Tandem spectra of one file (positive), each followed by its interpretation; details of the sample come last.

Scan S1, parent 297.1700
DOMINANT, >33% | 81.0701 [C6H9+], 95.0856 [C7H11+], 107.0856 [C8H11+], 109.1012 [C8H13+], 135.0806 [C9H11O+], 163.0755 [C10H11O2+], 175.0754, 191.1433 [C13H19O+], 233.1539 [C15H21O2+ (CH2O2 + H2O lost)], 237.1288, 247.1698, 265.1804, 280.2355
INTERMEDIATE, 8-33% | 83.0857 [C6H11+], 93.0701 [C7H9+], 119.0858 [C9H11+], 121.1013 [C9H13+], 123.1168 [C9H15+], 131.0856 [C10H11+], 135.1169 [C10H15+], 137.0963 [C9H13O+], 145.1016 [C11H13+], 147.1171 [C11H15+], 149.1328 [C11H17+], 153.0911 [C9H13O2+], 153.1276 [C10H17O+], 167.1068 [C10H15O2+], 173.1328 [C13H17+], 177.0916 [C11H13O2+], 187.1119 [C13H15O+], 187.1484 [C14H19+], 205.1590 [C14H21O+ (C2H4O4 lost)], 219.1743 [C15H23O+ (CH2O4 lost)], 262.2242, 265.1231, 279.2318
Ion formula C16H25O5+; adduct and structure open. RT = 10.2 min

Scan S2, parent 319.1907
DOMINANT, >33% | 287.1646 [C18H23O3+ (CH4O lost)], 319.1906 [precursor]
INTERMEDIATE, 8-33% | 95.0856 [C7H11+], 107.0856 [C8H11+], 109.1014 [C8H13+], 121.1014 [C9H13+], 145.1014 [C11H13+], 159.1171 [C12H15+], 171.1169 [C13H15+], 173.1328 [C13H17+], 185.1330 [C14H17+], 199.1483 [C15H19+], 203.1065 [C13H15O2+], 227.1435 [C16H19O+ (C3H8O3 lost)], 241.1591 [C17H21O+ (C2H6O3 lost)], 245.1539 [C16H21O2+ (C3H6O2 lost)], 259.1698 [C17H23O2+ (C2H4O2 lost)], 269.1542 [C18H21O2+ (CH6O2 lost)], 301.2170
MINOR, <8% | 81.0700 [C6H9+], 85.0649 [C5H9O+], 93.0699 [C7H9+], 105.0698 [C8H9+], 119.0856 [C9H11+], 133.1012 [C10H13+], 135.0805 [C9H11O+], 135.1169 [C10H15+], 157.1014 [C12H13+], 161.0961 [C11H13O+], 163.1119 [C11H15O+], 191.1068 [C12H15O2+], 201.1275 [C14H17O+], 213.1283 [C15H17O+], 223.1492 [C17H19+ (C2H8O4 lost)], 273.1853 [C18H25O2+ (CH2O2 lost)], 301.1800 [C19H25O3+ (H2O lost)]
Ion formula C19H27O4+; adduct and structure open. RT = 10.2 min

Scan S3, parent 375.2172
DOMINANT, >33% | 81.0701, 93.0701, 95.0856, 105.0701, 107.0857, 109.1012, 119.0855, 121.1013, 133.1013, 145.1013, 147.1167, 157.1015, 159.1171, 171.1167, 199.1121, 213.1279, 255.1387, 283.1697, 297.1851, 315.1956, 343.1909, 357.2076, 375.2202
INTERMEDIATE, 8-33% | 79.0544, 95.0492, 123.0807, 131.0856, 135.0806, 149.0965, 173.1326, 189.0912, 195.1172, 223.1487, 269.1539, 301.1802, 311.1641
Unknown. RT = 10.2 min

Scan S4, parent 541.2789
DOMINANT, >33% | 95.0494 [C6H7O+], 95.0857 [C7H11+], 99.0441 [C5H7O2+], 99.0806 [C6H11O+], 107.0493 [C7H7O+], 107.0857 [C8H11+], 109.0649 [C7H9O+], 149.0964 [C10H13O+], 161.0962 [C11H13O+], 213.0915 [C14H13O2+], 307.1324 [C20H19O3+], 343.1548 [C20H23O5+]
INTERMEDIATE, 8-33% | 81.0702 [C6H9+], 83.0494 [C5H7O+], 93.0700 [C7H9+], 105.0700 [C8H9+], 109.1014 [C8H13+], 111.0807 [C7H11O+], 119.0857 [C9H11+], 121.1014 [C9H13+], 123.0803 [C8H11O+], 133.1012 [C10H13+], 135.0806 [C9H11O+], 145.1017 [C11H13+], 173.0966 [C12H13O+], 179.1069 [C11H15O2+], 189.0913 [C12H13O2+], 189.1279 [C13H17O+], 197.0963 [C14H13O+], 213.1271 [C15H17O+], 215.1072 [C14H15O2+], 231.1377 [C15H19O2+], 255.1025 [C16H15O3+], 265.1234 [C18H17O2+], 505.2582 [C31H37O6+ (2 H2O lost)], 523.2680
Ion formula C31H41O8+; adduct and structure open. RT = 10.2 min

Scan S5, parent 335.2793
DOMINANT, >33% | 89.0599, 133.0861
INTERMEDIATE, 8-33% | 85.1014 [C6H13+], 195.1230 [C8H19O5+], 303.2328
MINOR, <8% | 81.0702, 83.0857 [C6H11+], 93.0701, 95.0857 [C7H11+], 105.0700, 107.0706 [C4H11O3+], 107.0856 [C8H11+], 109.1013, 119.0857 [C9H11+], 121.1014 [C9H13+], 135.0807, 145.1014, 147.1170, 149.0960, 151.0967 [C6H15O4+], 159.1169, 173.1325, 177.1126, 183.1173, 197.1328, 201.1277, 225.1288, 243.1384, 257.1906, 258.1573, 275.1663, 285.1858, 303.1599, 303.1963, 317.2113, 335.2796 [precursor]
Ion C18H39O5+, likely [M+H]+ of C18H38O5; structure open. Class: Organooxygen compounds. RT = 10.2 min.
Ranked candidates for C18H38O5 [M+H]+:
- 2-[2-[2-(2-decoxyethoxy)ethoxy]ethoxy]ethanol, CCCCCCCCCCOCCOCCOCCOCCO: 0.30
- 2-[2-[2-[2-(3-methylnonoxy)ethoxy]ethoxy]ethoxy]ethanol, CCCCCCC(C)CCOCCOCCOCCOCCO: 0.07
- 2-[2-[2-[2-(8-methylnonoxy)ethoxy]ethoxy]ethoxy]ethanol, CC(C)CCCCCCCOCCOCCOCCOCCO: 0.06
- 2-[2-[2-[2-(7-methylnonoxy)ethoxy]ethoxy]ethoxy]ethanol, CCC(C)CCCCCCOCCOCCOCCOCCO: 0.03
- something else: 0.54

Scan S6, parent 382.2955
DOMINANT, >33% | 85.1014 [C6H13+], 173.1327 [C13H17+], 329.2475 [C22H33O2+ (2 H2O + NH3 lost)], 347.2587 [C22H35O3+ (H2O + NH3 lost)]
INTERMEDIATE, 8-33% | 81.0701 [C6H9+], 93.0700 [C7H9+], 95.0856 [C7H11+], 107.0857 [C8H11+], 109.1013 [C8H13+], 119.0856 [C9H11+], 121.1013 [C9H13+], 125.0963 [C8H13O+], 131.0858 [C10H11+], 133.1013 [C10H13+], 145.1014 [C11H13+], 147.1170 [C11H15+], 157.1013 [C12H13+], 159.1169 [C12H15+], 171.1171 [C13H15+], 185.1328 [C14H17+], 187.1484 [C14H19+], 189.1277 [C13H17O+], 197.1328 [C15H17+], 199.1483 [C15H19+], 215.1440, 217.1589, 245.1538, 255.1747, 273.1516, 273.1839, 287.2008 [C19H27O2+ (C3H13NO2 lost)], 301.1804, 311.2374 [C22H31O+ (H9NO3 lost)], 315.1953, 333.1689, 333.2062
Ion C22H40NO4+, likely [M+NH4]+ of C22H36O4; structure open. RT = 10.2 min

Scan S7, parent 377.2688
DOMINANT, >33% | 81.0701 [C6H9+], 91.0542 [C7H7+], 93.0699 [C7H9+], 95.0856 [C7H11+], 97.1014 [C7H13+], 105.0700 [C8H9+], 107.0856 [C8H11+], 109.0650 [C7H9O+], 109.1012 [C8H13+], 119.0857 [C9H11+], 121.1013 [C9H13+], 131.0855 [C10H11+], 133.1013 [C10H13+], 135.0807 [C9H11O+], 143.0859 [C11H11+], 145.1013 [C11H13+], 147.1168 [C11H15+], 149.0966 [C10H13O+], 157.1011 [C12H13+], 159.1172 [C12H15+], 169.1013 [C13H13+], 171.1172 [C13H15+], 173.1326 [C13H17+], 175.1118 [C12H15O+], 183.1167 [C14H15+], 185.1328 [C14H17+], 187.1122 [C13H15O+], 197.1327 [C15H17+], 211.1486, 225.1284, 243.1388, 285.1486, 285.1851, 299.2011 [C20H27O2+ (C3H10O2 lost)], 341.2478 [C23H33O2+ (2 H2O lost)], 345.2064
Ion C23H37O4+, likely [M+H]+ of C23H36O4; structure open. RT = 10.3 min

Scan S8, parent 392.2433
DOMINANT, >33% | 149.0236 [C8H5O3+], 237.1277, 279.1385 [C19H19O2+], 311.1649 [C20H23O3+ (C2H11NO2 lost)], 343.1910 [C21H27O4+ (CH7NO lost)]
INTERMEDIATE, 8-33% | 81.0702 [C6H9+], 93.0700 [C7H9+], 95.0856 [C7H11+], 107.0856 [C8H11+], 109.1013 [C8H13+], 113.0599 [C6H9O2+], 119.0855 [C9H11+], 121.1013 [C9H13+], 133.1014 [C10H13+], 145.1015 [C11H13+], 147.1172 [C11H15+], 149.0963 [C10H13O+], 150.0270, 195.1016 [C11H15O3+], 209.1331 [C16H17+], 233.1334, 251.1436, 255.1380, 269.1538, 283.1695 [C19H23O2+], 297.1854 [C20H25O2+ (C2H9NO3 lost)], 315.1958 [C20H27O3+ (C2H7NO2 lost)], 325.1799 [C21H25O3+ (CH9NO2 lost)], 375.1736, 375.2170 [C22H31O5+ (NH3 lost)]
MINOR, <8% | 159.1174 [C12H15+], 207.1007, 223.1481, 227.1439 [C16H19O+], 343.1539, 347.2223 [C21H31O4+ (CH3NO lost)]
Ion C22H34NO5+, likely [M+NH4]+ of C22H30O5; structure open. RT = 10.3 min

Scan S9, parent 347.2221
DOMINANT, >33% | 81.0701 [C6H9+], 93.0701 [C7H9+], 95.0856 [C7H11+], 107.0856 [C8H11+], 121.1012 [C9H13+], 133.1016 [C10H13+], 145.1013 [C11H13+], 159.1171 [C12H15+], 171.1171 [C13H15+], 227.1432 [C16H19O+], 287.2008 [C19H27O2+ (C2H4O2 lost)], 297.1849 [C20H25O2+ (CH6O2 lost)], 315.1956 [C20H27O3+ (CH4O lost)], 347.2239 [precursor]
INTERMEDIATE, 8-33% | 91.0542 [C7H7+], 105.0701 [C8H9+], 109.0650 [C7H9O+], 109.1014 [C8H13+], 119.0858 [C9H11+], 131.0858 [C10H11+], 155.0704 [C8H11O3+], 157.1013 [C12H13+], 173.1328 [C13H17+], 185.1325 [C14H17+], 209.1328, 213.1279 [C15H17O+], 217.1225 [C14H17O2+], 237.1655, 255.1384, 255.1751 [C18H23O+ (C3H8O3 lost)], 269.1898 [C19H25O+ (C2H6O3 lost)], 273.1506, 273.1853 [C18H25O2+ (C3H6O2 lost)], 287.1646 [C18H23O3+ (C3H8O lost)], 315.1589, 329.2112 [C21H29O3+ (H2O lost)]
Ion formula C21H31O4+; adduct and structure open. RT = 10.3 min

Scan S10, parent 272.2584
DOMINANT, >33% | 255.2322 [C16H31O2+ (NH3 lost)], 272.2588 [precursor]
INTERMEDIATE, 8-33% | 81.0702 [C6H9+], 85.1014 [C6H13+], 95.0856 [C7H11+], 109.1015 [C8H13+], 254.2483 [C16H32NO+ (H2O lost)]
MINOR, <8% | 83.0495, 83.0858 [C6H11+], 85.0649, 97.1014 [C7H13+], 100.1123, 109.0647, 111.0441, 111.1168 [C8H15+], 121.1015, 123.1168 [C9H15+], 133.1018, 137.0602, 137.1323, 149.0952, 170.1051, 172.1210, 197.0960, 197.1306, 198.0999, 198.1367, 209.1657, 211.2058 [C14H27O+ (C2H7NO lost)], 212.1150, 212.1521, 214.1308, 216.1106, 227.1760, 240.2326, 254.1607
Level 3: C16H33NO2 | [M+H]+ | Myristoyl Ethanolamide or isomer | CCCCCCCCCCCCCC(=O)NCCO Chain isomers are possible. Belongs to Organonitrogen compounds. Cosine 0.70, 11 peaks. RT = 10.3 min

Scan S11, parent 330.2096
DOMINANT, >33% | 169.1048 [C10H17S+], 229.1260 [C12H21O2S+]
INTERMEDIATE, 8-33% | 186.1313 [C10H20NS+], 246.1526 [C12H24NO2S+ (C5H8O lost)], 270.1888 [C15H28NOS+ (C2H4O2 lost)], 330.2128 [precursor]
MINOR, <8% | 81.0702, 85.0649, 86.0967, 90.0549, 93.0701, 95.0858, 99.0265, 102.0915 [C5H12NO+], 107.0856, 109.1013, 113.0419, 113.0597, 119.0855, 121.1011, 127.0578 [C7H11S+], 133.1013, 135.1170 [C10H15+], 157.1043, 189.0909, 197.1002, 215.1102 [C11H19O2S+], 245.1538, 253.1590, 263.2001, 270.1577, 281.1297, 281.1599, 281.2103, 298.1517, 298.1871
Ion C17H32NO3S+, likely [M+H]+ of C17H31NO3S; structure open. Class: Carboxylic acids and derivatives. RT = 10.4 min

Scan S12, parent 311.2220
DOMINANT, >33% | 81.0701 [C6H9+], 95.0857 [C7H11+], 107.0856 [C8H11+], 109.1013 [C8H13+], 119.0857 [C9H11+], 121.1015 [C9H13+], 123.1169 [C9H15+], 133.1011 [C10H13+], 135.1171 [C10H15+], 145.1014 [C11H13+], 173.1328, 223.1488 [C17H19+ (CH12O4 lost)], 237.1285, 241.1226, 251.1432, 279.1391, 279.1960 [C17H27O3+ (CH4O lost)]
INTERMEDIATE, 8-33% | 83.0859 [C6H11+], 93.0702 [C7H9+], 105.0698 [C8H9+], 109.0650 [C7H9O+], 123.0805 [C8H11O+], 131.0858 [C10H11+], 135.0804 [C9H11O+], 137.0962 [C9H13O+], 157.1009 [C12H13+], 163.1117 [C11H15O+], 171.1178 [C13H15+], 183.1174, 195.1171 [C15H15+], 209.1344, 233.1336, 233.1901 [C16H25O+ (C2H6O3 lost)], 251.2006 [C16H27O2+ (C2H4O2 lost)], 261.1275, 297.2055 [C17H29O4+ (CH2 lost)]
Ion formula C18H31O4+; adduct and structure open. RT = 10.4 min

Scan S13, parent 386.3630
DOMINANT, >33% | 102.0915 [C5H12NO+], 212.1647 [C12H22NO2+], 311.2948 [C20H39O2+ (C3H9NO lost)], 313.3216, 386.3633 [precursor]
INTERMEDIATE, 8-33% | 120.1020 [C5H14NO2+], 142.1592 [C9H20N+], 170.1542 [C10H20NO+], 172.1699 [C10H22NO+], 341.3167
MINOR, <8% | 81.0702, 83.0857, 93.0700, 95.0856, 97.1012, 105.0702, 107.0856, 109.1014, 119.0856, 121.1012, 123.1168, 125.0963, 131.0856, 133.1011, 135.0808, 145.1013, 157.1013, 159.1170, 171.1175, 184.1700, 185.1326, 245.1546, 305.1747, 309.1479, 309.1850, 319.2274
Ion formula C23H48NO3+; adduct and structure open. Class: Fatty Acyls. RT = 10.4 min.
Ranked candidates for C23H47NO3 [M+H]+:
- 2-[2-hydroxyethyl(methyl)amino]ethyl octadecanoate, CCCCCCCCCCCCCCCCCC(=O)OCCN(C)CCO: 0.11
- something else: 0.89

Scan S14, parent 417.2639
DOMINANT, >33% | 81.0702 [C6H9+], 93.0700 [C7H9+], 95.0857 [C7H11+], 105.0699 [C8H9+], 107.0857 [C8H11+], 109.1013 [C8H13+], 119.0857 [C9H11+], 121.1012 [C9H13+], 133.1012 [C10H13+], 145.1014 [C11H13+], 157.1012 [C12H13+], 159.1170 [C12H15+], 171.1167 [C13H15+], 385.2423, 399.2538 [C25H35O4+ (H2O lost)], 417.2635 [precursor]
INTERMEDIATE, 8-33% | 83.0494 [C5H7O+], 85.0650 [C5H9O+], 95.0492 [C6H7O+], 109.0648 [C7H9O+], 121.0649 [C8H9O+], 123.0806 [C8H11O+], 131.0856 [C10H11+], 135.0802 [C9H11O+], 137.0961 [C9H13O+], 143.0857 [C11H11+], 147.0802 [C10H11O+], 147.1170 [C11H15+], 149.0962 [C10H13O+], 173.0966 [C12H13O+], 187.1122 [C13H15O+], 197.1328 [C15H17+], 215.1429 [C15H19O+], 321.2215 [C23H29O+ (C2H8O4 lost)], 367.2318, 385.2054
Ion formula C25H37O5+; adduct and structure open. RT = 10.4 min

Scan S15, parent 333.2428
DOMINANT, >33% | 85.1014 [C6H13+], 104.9681, 159.1171 [C12H15+], 171.1169 [C13H15+], 301.1797
INTERMEDIATE, 8-33% | 81.0702 [C6H9+], 83.0857 [C6H11+], 93.0700 [C7H9+], 95.0857 [C7H11+], 105.0700 [C8H9+], 107.0857 [C8H11+], 109.1013 [C8H13+], 119.0857 [C9H11+], 121.1012 [C9H13+], 122.9787, 131.0857 [C10H11+], 133.1013 [C10H13+], 143.0856 [C11H11+], 145.1012 [C11H13+], 147.1168 [C11H15+], 149.0965 [C10H13O+], 151.1121 [C10H15O+], 157.1013 [C12H13+], 161.1330 [C12H17+], 173.1324 [C13H17+], 177.0910 [C11H13O2+], 183.1168 [C14H15+], 185.1326 [C14H17+], 195.1169, 201.1275 [C14H17O+], 213.1280, 241.1591, 259.1699 [C17H23O2+ (C4H10O lost)], 273.1849 [C18H25O2+ (C3H8O lost)], 297.2211 [C21H29O+ (2 H2O lost)], 315.2320 [C21H31O2+ (H2O lost)]
Ion formula C21H33O3+; adduct and structure open. RT = 10.4 min

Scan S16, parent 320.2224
DOMINANT, >33% | 153.0548 [C8H9O3+]
INTERMEDIATE, 8-33% | 85.1013 [C6H13+], 176.0707 [C10H10NO2+]
MINOR, <8% | 81.0699, 93.0335, 109.0649, 109.1012, 125.0598 [C7H9O2+], 149.0235, 149.0960, 194.0807, 211.1488, 271.1691 [C18H23O2+ (CH7NO lost)], 302.2167
Ion formula C19H30NO3+; adduct and structure open. RT = 10.4 min

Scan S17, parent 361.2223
DOMINANT, >33% | 129.0183 [C5H5O4+], 185.0811 [C9H13O4+]
MINOR, <8% | 91.0543, 111.0078 [C5H3O3+], 127.1119, 128.1153, 139.0027, 157.0133 [C6H5O5+], 259.1541
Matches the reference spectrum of Tributyl citrate. Formula C18H32O7, ion [M+H]+, structure CCCCOC(=O)CC(O)(CC(=O)OCCCC)C(=O)OCCCC. Belongs to Carboxylic acids and derivatives. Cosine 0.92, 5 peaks. RT = 10.4 min

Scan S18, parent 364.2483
DOMINANT, >33% | 89.0598, 255.1745 [C18H23O+], 315.1958 [C20H27O3+ (CH7NO lost)]
INTERMEDIATE, 8-33% | 90.0632, 133.0860, 144.1021, 151.0967 [C6H15O4+], 195.1228, 196.1262, 223.1484, 237.1641 [C18H21+], 239.1431, 241.1592, 241.2165 [C15H29O2+], 265.1591 [C19H21O+ (C2H13NO3 lost)], 283.1693 [C19H23O2+ (C2H11NO2 lost)], 287.2004 [C19H27O2+ (C2H7NO2 lost)], 297.1855 [C20H25O2+ (CH9NO2 lost)], 347.2228 [C21H31O4+ (NH3 lost)]
MINOR, <8% | 81.0702 [C6H9+], 95.0856 [C7H11+], 98.0964, 107.0703 [C4H11O3+], 107.0855 [C8H11+], 109.1014 [C8H13+], 119.0856 [C9H11+], 133.1010 [C10H13+], 134.0893, 159.0809 [C11H11O+], 209.0963, 247.1489 [C19H19+], 273.1847 [C18H25O2+ (C3H9NO2 lost)], 287.1644 [C18H23O3+ (C3H11NO lost)], 301.1795 [C19H25O3+ (C2H9NO lost)], 315.1628, 329.2108 [C21H29O3+ (H2O + NH3 lost)]
Ion C21H34NO4+, likely [M+NH4]+ of C21H30O4; structure open. RT = 10.5 min

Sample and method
Source given for the study: Ocean Environmental Samples
Mass spectrometer: Q Exactive
This injection: method: Q Exactive
Dataset: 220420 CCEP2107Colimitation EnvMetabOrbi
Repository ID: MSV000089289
